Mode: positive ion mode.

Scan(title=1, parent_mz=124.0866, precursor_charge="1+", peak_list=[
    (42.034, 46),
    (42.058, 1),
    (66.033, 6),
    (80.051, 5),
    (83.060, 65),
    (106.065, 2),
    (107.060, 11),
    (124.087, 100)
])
Ion formula C6H10N3+; adduct and structure open. Eluted at 77 s.
Peaks: 124.087: precursor | 107.060: C6H7N2+ loss of NH3 | 83.060: C4H7N2+ loss of C2H3N | 66.033: C4H4N+ loss of C2H6N2 | 42.034: C2H4N+ loss of C4H6N2

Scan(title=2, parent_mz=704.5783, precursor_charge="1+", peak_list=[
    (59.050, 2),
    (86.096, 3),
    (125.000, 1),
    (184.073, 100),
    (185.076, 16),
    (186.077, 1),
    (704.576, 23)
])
No confident match or formula. Eluted at 79 s.

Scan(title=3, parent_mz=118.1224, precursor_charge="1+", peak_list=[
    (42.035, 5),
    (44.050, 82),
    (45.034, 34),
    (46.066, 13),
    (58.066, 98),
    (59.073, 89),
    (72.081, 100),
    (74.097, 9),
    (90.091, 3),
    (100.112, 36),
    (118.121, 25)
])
Level 3: C6H15NO | [M+H]+ | N,N-Diethylethanolamine or isomer | CCN(CC)CCO. Eluted at 80 s.
Peaks: 118.121: precursor | 100.112: C6H14N+ loss of H2O | 74.097: C4H12N+ loss of C2H4O | 72.081: C4H10N+ loss of C2H6O | 58.066: C3H8N+ loss of C3H8O | 46.066: C2H8N+ loss of C4H8O | 45.034: C2H5O+ loss of C4H11N | 44.050: C2H6N+ loss of C4H10O

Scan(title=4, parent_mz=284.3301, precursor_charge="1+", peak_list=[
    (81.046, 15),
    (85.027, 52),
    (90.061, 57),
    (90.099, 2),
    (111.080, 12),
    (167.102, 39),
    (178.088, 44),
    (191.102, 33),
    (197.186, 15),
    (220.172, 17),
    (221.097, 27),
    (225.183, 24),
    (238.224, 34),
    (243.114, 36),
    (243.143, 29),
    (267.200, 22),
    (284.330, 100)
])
No annotation. Eluted at 90 s.

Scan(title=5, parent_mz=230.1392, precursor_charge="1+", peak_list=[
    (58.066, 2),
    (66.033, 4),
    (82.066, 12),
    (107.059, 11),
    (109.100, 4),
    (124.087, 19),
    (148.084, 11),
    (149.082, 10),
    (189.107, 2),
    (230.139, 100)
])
Ion formula C12H16N5+; adduct and structure open. Likely class: Diazines. Eluted at 92 s.
Peaks: 230.139: precursor | 149.082: C7H9N4+ loss of C5H7N | 124.087: C6H10N3+ | 109.100: C8H13+ | 82.066: C5H8N+ | 66.033: C4H4N+ | 58.066: C3H8N+

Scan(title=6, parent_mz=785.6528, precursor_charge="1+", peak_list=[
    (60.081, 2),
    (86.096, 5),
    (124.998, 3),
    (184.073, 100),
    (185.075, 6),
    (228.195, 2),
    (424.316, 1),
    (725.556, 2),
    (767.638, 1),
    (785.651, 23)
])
Lipid: SM 40:2;O2 (C45H89N2O6P, [M+H]+). Eluted at 106 s.
Peaks: 785.651: precursor | 184.073: C5H15NO4P+ | 86.096: C5H12N+

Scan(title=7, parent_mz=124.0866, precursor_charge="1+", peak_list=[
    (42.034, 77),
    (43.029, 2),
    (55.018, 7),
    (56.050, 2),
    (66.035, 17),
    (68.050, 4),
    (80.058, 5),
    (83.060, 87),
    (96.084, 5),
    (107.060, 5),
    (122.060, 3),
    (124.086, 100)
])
Ion formula C6H10N3+; adduct and structure open. Eluted at 110 s.
Peaks: 124.086: precursor | 107.060: C6H7N2+ loss of NH3 | 83.060: C4H7N2+ loss of C2H3N | 68.050: C4H6N+ loss of C2H4N2 | 42.034: C2H4N+ loss of C4H6N2

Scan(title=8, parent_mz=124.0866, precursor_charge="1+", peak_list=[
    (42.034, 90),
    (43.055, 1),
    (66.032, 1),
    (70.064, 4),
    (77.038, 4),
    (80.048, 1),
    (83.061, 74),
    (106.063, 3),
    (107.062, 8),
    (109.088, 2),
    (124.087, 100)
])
Ion formula C6H10N3+; adduct and structure open. Eluted at 113 s.
Peaks: 124.087: precursor | 83.061: C4H7N2+ loss of C2H3N | 70.064: C4H8N+ loss of C2H2N2 | 42.034: C2H4N+ loss of C4H6N2

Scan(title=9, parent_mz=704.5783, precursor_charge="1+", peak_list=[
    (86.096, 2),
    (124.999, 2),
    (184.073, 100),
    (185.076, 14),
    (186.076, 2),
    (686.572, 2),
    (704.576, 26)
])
No confident match or formula. Eluted at 113 s.

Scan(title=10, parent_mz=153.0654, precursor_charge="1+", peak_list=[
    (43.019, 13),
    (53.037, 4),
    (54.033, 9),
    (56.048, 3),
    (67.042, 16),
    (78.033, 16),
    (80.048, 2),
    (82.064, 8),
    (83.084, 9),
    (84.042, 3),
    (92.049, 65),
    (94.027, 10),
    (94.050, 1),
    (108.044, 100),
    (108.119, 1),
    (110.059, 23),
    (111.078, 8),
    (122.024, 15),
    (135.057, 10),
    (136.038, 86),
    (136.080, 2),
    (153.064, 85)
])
Level 3: C7H8N2O2 | [M+H]+ | N1-Methyl-2-pyridone-5-carboxamide or isomer | Cn1cc(C(=N)O)ccc1=O Could also be Cn1ccc(=O)c(C(=N)O)c1. Eluted at 120 s.
Peaks: 153.064: precursor | 136.038: C7H6NO2+ loss of NH3 | 122.024: C6H4NO2+ loss of CH5N | 110.059: C6H8NO+ loss of HNCO | 108.044: C6H6NO+ loss of CH3NO | 92.049: C6H6N+ loss of CH3NO2 | 82.064: C5H8N+ loss of C2HNO2 | 80.048: C5H6N+ loss of C2H3NO2

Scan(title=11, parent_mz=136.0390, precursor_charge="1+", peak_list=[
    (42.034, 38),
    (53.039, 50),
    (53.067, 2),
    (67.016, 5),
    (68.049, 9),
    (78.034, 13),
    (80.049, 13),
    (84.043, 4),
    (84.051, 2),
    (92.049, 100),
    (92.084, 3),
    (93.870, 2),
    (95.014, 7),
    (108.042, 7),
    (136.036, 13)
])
Ion formula C7H6NO2+; adduct and structure open. Eluted at 122 s.
Peaks: 92.049: C6H6N+ loss of CO2 | 80.049: C5H6N+ loss of C2O2 | 78.034: C5H4N+ loss of C2H2O2 | 53.039: C4H5+ loss of C3HNO2

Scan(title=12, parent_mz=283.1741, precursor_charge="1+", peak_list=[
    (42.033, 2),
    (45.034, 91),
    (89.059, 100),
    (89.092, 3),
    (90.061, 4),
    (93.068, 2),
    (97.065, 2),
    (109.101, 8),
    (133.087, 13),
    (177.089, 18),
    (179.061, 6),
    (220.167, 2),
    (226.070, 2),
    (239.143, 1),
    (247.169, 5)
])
Hexaethylene glycol, OCCOCCOCCOCCOCCOCCO or a close isomer (C12H26O7, [M+H]+). Eluted at 130 s.
Candidates for C12H26O7 [M+H]+, with the chance of each: 0.48 Hexaethylene glycol, OCCOCCOCCOCCOCCOCCO | 0.52 none of these
Peaks: 109.101: C8H13+ | 89.059: C4H9O2+ | 45.034: C2H5O+

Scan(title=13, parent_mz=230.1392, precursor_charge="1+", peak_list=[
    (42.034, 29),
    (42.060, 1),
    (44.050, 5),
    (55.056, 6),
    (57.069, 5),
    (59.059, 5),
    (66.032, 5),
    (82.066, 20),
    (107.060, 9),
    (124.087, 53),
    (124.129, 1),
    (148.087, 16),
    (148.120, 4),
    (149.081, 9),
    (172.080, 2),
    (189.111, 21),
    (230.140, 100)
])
Ion formula C12H16N5+; adduct and structure open. Eluted at 135 s.
Peaks: 230.140: precursor | 149.081: C7H9N4+ loss of C5H7N | 148.087: C8H10N3+ loss of C4H6N2 | 124.087: C6H10N3+ | 107.060: C6H7N2+ | 82.066: C5H8N+ | 57.069: C4H9+ | 44.050: C2H6N+ | 42.034: C2H4N+

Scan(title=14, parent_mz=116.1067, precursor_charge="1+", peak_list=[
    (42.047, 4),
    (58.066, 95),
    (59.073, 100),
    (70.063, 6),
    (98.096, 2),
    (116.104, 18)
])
Ion formula C6H14NO+; adduct and structure open. Eluted at 151 s.
Candidates for C6H14NO [M]+, with the chance of each: 0.36 Acetonyltrimethylammonium, CC(=O)C[N+](C)(C)C | 0.04 2-methoxyethenyl(trimethyl)azanium, COC=C[N+](C)(C)C | 0.03 trimethyl(prop-2-enoxy)azanium, C=CCO[N+](C)(C)C | 0.57 none of these

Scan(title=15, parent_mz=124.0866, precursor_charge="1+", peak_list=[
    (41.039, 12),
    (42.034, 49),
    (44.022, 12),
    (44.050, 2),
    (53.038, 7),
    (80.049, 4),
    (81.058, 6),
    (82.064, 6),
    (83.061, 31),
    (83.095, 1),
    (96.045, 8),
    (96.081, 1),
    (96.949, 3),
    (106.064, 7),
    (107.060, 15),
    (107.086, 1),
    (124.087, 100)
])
Ion formula C6H10N3+; adduct and structure open. Eluted at 152 s.
Peaks: 124.087: precursor | 107.060: C6H7N2+ loss of NH3 | 83.061: C4H7N2+ loss of C2H3N | 82.064: C5H8N+ loss of CH2N2 | 80.049: C5H6N+ loss of CH4N2 | 53.038: C4H5+ loss of C2H5N3 | 44.050: C2H6N+ loss of C4H4N2 | 42.034: C2H4N+ loss of C4H6N2 | 41.039: C3H5+ loss of C3H5N3

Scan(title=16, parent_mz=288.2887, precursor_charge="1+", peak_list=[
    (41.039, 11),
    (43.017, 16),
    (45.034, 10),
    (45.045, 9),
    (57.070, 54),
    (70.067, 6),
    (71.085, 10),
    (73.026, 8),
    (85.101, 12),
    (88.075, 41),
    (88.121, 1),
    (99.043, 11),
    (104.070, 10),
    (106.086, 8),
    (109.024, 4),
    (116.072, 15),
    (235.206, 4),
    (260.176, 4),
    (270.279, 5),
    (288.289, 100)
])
C17H38NO2+; most likely C17H37NO2 as [M+H]+. No structure assigned. Eluted at 156 s.
Candidates for C17H34O2 [M+NH4]+, with the chance of each: 0.19 Methyl hexadecanoate, CCCCCCCCCCCCCCCC(=O)OC | 0.10 FA 17:0, CCCCCCCCCCCCCCCCC(=O)O | 0.71 none of these
Peaks: 288.289: precursor | 270.279: C17H36NO+ loss of H2O | 106.086: C4H12NO2+ | 104.070: C4H10NO2+ | 88.075: C4H10NO+ | 85.101: C6H13+ | 71.085: C5H11+ | 57.070: C4H9+ | 45.034: C2H5O+ | 43.017: C2H3O+ | 41.039: C3H5+

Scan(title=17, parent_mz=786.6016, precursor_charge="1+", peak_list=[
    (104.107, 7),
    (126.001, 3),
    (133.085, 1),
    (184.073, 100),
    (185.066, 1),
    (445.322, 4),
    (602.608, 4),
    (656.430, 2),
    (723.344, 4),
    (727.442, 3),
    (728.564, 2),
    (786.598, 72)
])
phosphatidylcholine; PC 36:2; C44H84NO8P; [M+H]+. Eluted at 158 s.
Peaks: 786.598: precursor | 184.073: C5H15NO4P+ | 104.107: C5H14NO+

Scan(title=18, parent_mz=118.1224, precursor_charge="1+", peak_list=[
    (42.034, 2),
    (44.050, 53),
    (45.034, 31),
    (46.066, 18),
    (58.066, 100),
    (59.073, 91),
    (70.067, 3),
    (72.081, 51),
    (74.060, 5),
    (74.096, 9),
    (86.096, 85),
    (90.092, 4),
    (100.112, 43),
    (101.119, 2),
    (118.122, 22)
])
[M+H]+ of C6H15NO. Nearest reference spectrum N,N-Diethylethanolamine, CCN(CC)CCO; the fit is partial, so an isomer is as likely. Eluted at 159 s.
Peaks: 118.122: precursor | 100.112: C6H14N+ loss of H2O | 74.096: C4H12N+ loss of C2H4O | 72.081: C4H10N+ loss of C2H6O | 58.066: C3H8N+ loss of C3H8O | 46.066: C2H8N+ loss of C4H8O | 45.034: C2H5O+ loss of C4H11N | 44.050: C2H6N+ loss of C4H10O

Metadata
Source: Homo sapiens
MS platform: 6545 Q-TOF LC/MS
Study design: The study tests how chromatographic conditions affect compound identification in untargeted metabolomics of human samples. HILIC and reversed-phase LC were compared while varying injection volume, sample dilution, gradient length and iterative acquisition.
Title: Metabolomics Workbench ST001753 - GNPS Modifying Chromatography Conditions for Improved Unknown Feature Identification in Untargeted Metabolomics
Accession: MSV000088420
